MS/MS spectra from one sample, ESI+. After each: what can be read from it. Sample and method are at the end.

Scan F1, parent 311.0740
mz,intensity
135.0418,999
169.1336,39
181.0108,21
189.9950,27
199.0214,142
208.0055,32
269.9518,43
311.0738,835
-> Likely formula C12H16O8 ([M+Na]+, ion C12H16NaO8+). (p = 0.98). Collision energy 15.
Fragment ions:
  311.0738 = C12H16NaO8+ (precursor)
  199.0214 = C6H8NaO6+
  135.0418 = C6H8NaO2+

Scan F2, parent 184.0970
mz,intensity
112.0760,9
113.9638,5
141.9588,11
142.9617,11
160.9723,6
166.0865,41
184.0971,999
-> Likely formula C9H13NO3 ([M+H]+, ion C9H14NO3+). (p = 0.98). Collision energy 10.
Fragment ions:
  184.0971 = C9H14NO3+ (precursor)
  166.0865 = C9H12NO2+ loss of H2O
  112.0760 = C6H10NO+ loss of C3H4O2
Ranked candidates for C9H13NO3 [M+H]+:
  Epinephrine, CNCC(O)c1ccc(O)c(O)c1, p=13%
  something else, p=87%

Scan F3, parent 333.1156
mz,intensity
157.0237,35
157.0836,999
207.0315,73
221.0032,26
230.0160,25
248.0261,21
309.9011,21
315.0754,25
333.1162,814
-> Likely formula C12H22O9 ([M+Na]+, ion C12H22NaO9+). (p = 0.91). Collision energy 20.
Fragment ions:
  333.1162 = C12H22NaO9+ (precursor)
  157.0836 = C6H14NaO3+

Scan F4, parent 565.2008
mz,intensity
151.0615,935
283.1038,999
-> The ion is C22H29N8O10+. (p = 0.90). Collision energy 10.
Fragment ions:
  151.0615 = C6H7N4O+

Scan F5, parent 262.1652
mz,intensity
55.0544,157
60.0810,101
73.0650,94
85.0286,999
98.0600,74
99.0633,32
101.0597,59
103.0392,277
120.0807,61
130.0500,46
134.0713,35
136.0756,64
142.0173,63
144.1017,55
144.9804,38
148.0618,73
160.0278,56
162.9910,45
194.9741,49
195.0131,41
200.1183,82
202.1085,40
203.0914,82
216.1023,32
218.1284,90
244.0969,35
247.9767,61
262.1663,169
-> Fragments are those of a acylcarnitine. Mass fits CAR 5:0;O, C12H23NO5, as [M+H]+. Collision energy 30.
Fragment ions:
  262.1663 = C12H24NO5+ (precursor)
  203.0914 = C9H15O5+ loss of C3H9N
  144.1017 = C7H14NO2+
  136.0756 = C8H10NO+
  130.0500 = C5H8NO3+
  120.0807 = C8H10N+
  103.0392 = C4H7O3+
  101.0597 = C5H9O2+
  98.0600 = C5H8NO+
  85.0286 = C4H5O2+
  73.0650 = C4H9O+
  60.0810 = C3H10N+
  55.0544 = C4H7+

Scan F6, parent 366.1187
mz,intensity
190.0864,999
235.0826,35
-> The ion is C17H20NO8+. (p = 0.94). Collision energy 30.
Fragment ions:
  190.0864 = C11H12NO2+

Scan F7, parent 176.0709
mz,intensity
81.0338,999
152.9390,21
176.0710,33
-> The ion is C10H10NO2+. (p = 0.97). Collision energy 20.
Fragment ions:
  176.0710 = C10H10NO2+ (precursor)
  81.0338 = C5H5O+ loss of C5H5NO

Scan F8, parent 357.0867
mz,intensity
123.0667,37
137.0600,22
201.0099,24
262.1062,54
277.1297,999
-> Likely formula C13H16N4O6S ([M+H]+, ion C13H17N4O6S+). Likely class: Organic sulfuric acids and derivatives. (p = 0.98). Collision energy 30.
Fragment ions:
  277.1297 = C13H17N4O3+ loss of SO3
Ranked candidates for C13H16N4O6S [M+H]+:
  COc1cc(Cc2cnc(N)nc2N)cc(OC)c1OS(=O)(=O)O (in silico), p=16%
  something else, p=84%

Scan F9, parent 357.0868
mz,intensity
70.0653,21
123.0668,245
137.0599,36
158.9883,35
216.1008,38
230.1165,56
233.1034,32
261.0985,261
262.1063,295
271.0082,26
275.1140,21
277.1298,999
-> Likely formula C13H16N4O6S ([M+H]+, ion C13H17N4O6S+). Likely class: Organic sulfuric acids and derivatives. (p = 0.95). Collision energy 40.
Fragment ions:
  277.1298 = C13H17N4O3+ loss of SO3
  262.1063 = C12H14N4O3+•
  261.0985 = C12H13N4O3+ loss of CH4O3S
  123.0668 = C5H7N4+
Ranked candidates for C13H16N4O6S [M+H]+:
  COc1cc(Cc2cnc(N)nc2N)cc(OC)c1OS(=O)(=O)O (in silico), p=16%
  something else, p=84%

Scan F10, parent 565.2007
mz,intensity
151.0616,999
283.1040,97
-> The ion is C22H29N8O10+. (p = 0.90). Collision energy 20.
Fragment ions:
  283.1040 = C11H15N4O5+
  151.0616 = C6H7N4O+
Ranked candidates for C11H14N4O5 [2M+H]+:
  6-O-methylinosine, COc1ncnc2c1ncn2C1OC(CO)C(O)C1O, p=30%
  1-Methylinosine, Cn1cnc2c(ncn2C2OC(CO)C(O)C2O)c1=O, p=12%
  dehydrocoformycin, O=C1CNC=Nc2c1ncn2C1OC(CO)C(O)C1O, p=3%
  something else, p=55%

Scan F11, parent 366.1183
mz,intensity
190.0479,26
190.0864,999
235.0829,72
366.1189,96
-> The ion is C17H20NO8+. (p = 0.94). Collision energy 20.
Fragment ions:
  366.1189 = C17H20NO8+ (precursor)
  190.0864 = C11H12NO2+

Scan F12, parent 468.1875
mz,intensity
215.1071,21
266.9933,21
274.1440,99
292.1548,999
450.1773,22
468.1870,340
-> The ion is C22H30NO10+. (p = 0.93). Collision energy 30.
Fragment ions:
  468.1870 = C22H30NO10+ (precursor)
  292.1548 = C16H22NO4+
  274.1440 = C16H20NO3+

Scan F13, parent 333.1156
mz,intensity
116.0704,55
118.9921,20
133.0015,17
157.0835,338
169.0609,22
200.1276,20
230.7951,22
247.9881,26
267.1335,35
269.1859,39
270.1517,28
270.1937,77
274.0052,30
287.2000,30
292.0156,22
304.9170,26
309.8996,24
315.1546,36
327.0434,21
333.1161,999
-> The ion is C12H22NaO9+. (p = 0.95). Collision energy 15.
Fragment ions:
  333.1161 = C12H22NaO9+ (precursor)
  157.0835 = C6H14NaO3+

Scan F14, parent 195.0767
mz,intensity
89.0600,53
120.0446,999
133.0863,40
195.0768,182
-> Likely formula C9H10N2O3 ([M+H]+, ion C9H11N2O3+). (p = 0.99). Collision energy 10.
Fragment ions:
  195.0768 = C9H11N2O3+ (precursor)
  120.0446 = C7H6NO+ loss of C2H5NO2
Ranked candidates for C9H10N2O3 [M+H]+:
  4-Aminohippuric acid, Nc1ccc(C(=O)NCC(=O)O)cc1, p=30%
  2-Aminohippuric acid, Nc1ccccc1C(=O)NCC(=O)O, p=5%
  something else, p=65%

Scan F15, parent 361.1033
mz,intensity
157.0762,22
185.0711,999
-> Likely formula C17H16N2O7 ([M+H]+, ion C17H17N2O7+). Likely class: Organooxygen compounds. (p = 0.98). Collision energy 60.
Fragment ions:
  185.0711 = C11H9N2O+
Ranked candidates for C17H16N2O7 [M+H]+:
  O=C(O)C1OC(Oc2ccc3ccc4[nH]cnc4c3c2)C(O)C(O)C1O (in silico), p=15%
  O=C(O)C1OC(Oc2ccc3c(c2)Cc2ccnnc2-3)C(O)C(O)C1O (in silico), p=4%
  something else, p=81%

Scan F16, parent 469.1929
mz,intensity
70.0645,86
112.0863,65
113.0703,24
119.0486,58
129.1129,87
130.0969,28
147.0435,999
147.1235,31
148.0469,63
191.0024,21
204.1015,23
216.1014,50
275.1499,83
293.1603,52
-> Likely formula C20H28N4O9 ([M+H]+, ion C20H29N4O9+). (p = 0.90). Collision energy 50.
Fragment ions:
  216.1014 = C13H14NO2+
  147.0435 = C9H7O2+
  129.1129 = C5H13N4+
  119.0486 = C8H7O+
  112.0863 = C5H10N3+
  70.0645 = C4H8N+

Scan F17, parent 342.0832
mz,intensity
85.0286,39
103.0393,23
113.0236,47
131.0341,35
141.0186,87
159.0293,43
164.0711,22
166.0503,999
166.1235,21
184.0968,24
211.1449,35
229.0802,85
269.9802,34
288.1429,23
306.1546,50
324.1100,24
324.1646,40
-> The ion is C14H16NO9+. Likely class: Organooxygen compounds. (p = 0.91). Collision energy 20.
Fragment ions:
  166.0503 = C8H8NO3+
  159.0293 = C6H7O5+
  141.0186 = C6H5O4+
  113.0236 = C5H5O3+

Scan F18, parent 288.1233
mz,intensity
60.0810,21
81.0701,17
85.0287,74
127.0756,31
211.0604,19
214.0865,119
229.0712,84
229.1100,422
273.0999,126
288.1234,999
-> The ion is C16H18NO4+. (p = 1.00). Collision energy 30.
Fragment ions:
  288.1234 = C16H18NO4+ (precursor)
  273.0999 = C15H15NO4+•
  229.1100 = C14H15NO2+•
  214.0865 = C13H12NO2+ loss of C3H6O2
  127.0756 = C7H11O2+
  85.0287 = C4H5O2+
  60.0810 = C3H10N+

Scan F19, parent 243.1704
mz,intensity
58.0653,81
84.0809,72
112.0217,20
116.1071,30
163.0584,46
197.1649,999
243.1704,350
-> Likely formula C12H22N2O3 ([M+H]+, ion C12H23N2O3+). Likely class: Carboxylic acids and derivatives. (p = 0.77). Collision energy 40.
Fragment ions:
  243.1704 = C12H23N2O3+ (precursor)
  197.1649 = C11H21N2O+ loss of CH2O2
  84.0809 = C5H10N+
  58.0653 = C3H8N+

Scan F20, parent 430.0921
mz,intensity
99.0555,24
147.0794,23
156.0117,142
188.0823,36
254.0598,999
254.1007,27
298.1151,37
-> Formula only (level 4): C16H19N3O9S, [M+H]+. Collision energy 25.
Fragment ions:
  254.0598 = C10H12N3O3S+
  156.0117 = C6H6NO2S+

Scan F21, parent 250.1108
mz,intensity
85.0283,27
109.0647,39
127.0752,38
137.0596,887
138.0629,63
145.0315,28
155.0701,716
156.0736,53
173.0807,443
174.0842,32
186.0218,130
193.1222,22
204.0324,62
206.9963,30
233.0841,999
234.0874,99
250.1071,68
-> Likely formula C10H16O4S ([M+NH4]+, ion C10H20NO4S+). (p = 0.90). Collision energy 20.
Fragment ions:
  233.0841 = C10H17O4S+ loss of NH3
  173.0807 = C8H13O4+ loss of C2H7NS
  155.0701 = C8H11O3+ loss of C2H9NOS
  137.0596 = C8H9O2+

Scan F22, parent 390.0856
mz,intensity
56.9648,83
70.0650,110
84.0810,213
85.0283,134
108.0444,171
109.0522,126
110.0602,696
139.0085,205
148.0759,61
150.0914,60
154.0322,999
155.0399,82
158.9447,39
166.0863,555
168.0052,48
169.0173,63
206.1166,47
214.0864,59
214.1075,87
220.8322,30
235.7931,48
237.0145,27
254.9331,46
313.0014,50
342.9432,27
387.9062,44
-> Precursor ion composition C15H20NO9S+; no structure assigned. Collision energy 60.
Fragment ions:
  313.0014 = C12H9O8S+ loss of C3H11NO
  214.1075 = C10H16NO4+
  214.0864 = C13H12NO2+
  169.0173 = C4H9O5S+
  166.0863 = C9H12NO2+
  154.0322 = C7H8NOS+
  150.0914 = C9H12NO+
  148.0759 = C9H10NO+
  139.0085 = C6H5NOS+•
  110.0602 = C6H8NO+
  109.0522 = C6H7NO+•
  108.0444 = C6H6NO+
  85.0283 = C4H5O2+
  84.0810 = C5H10N+
  70.0650 = C4H8N+

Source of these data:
Organism listed for the study: Homo sapiens
Dataset: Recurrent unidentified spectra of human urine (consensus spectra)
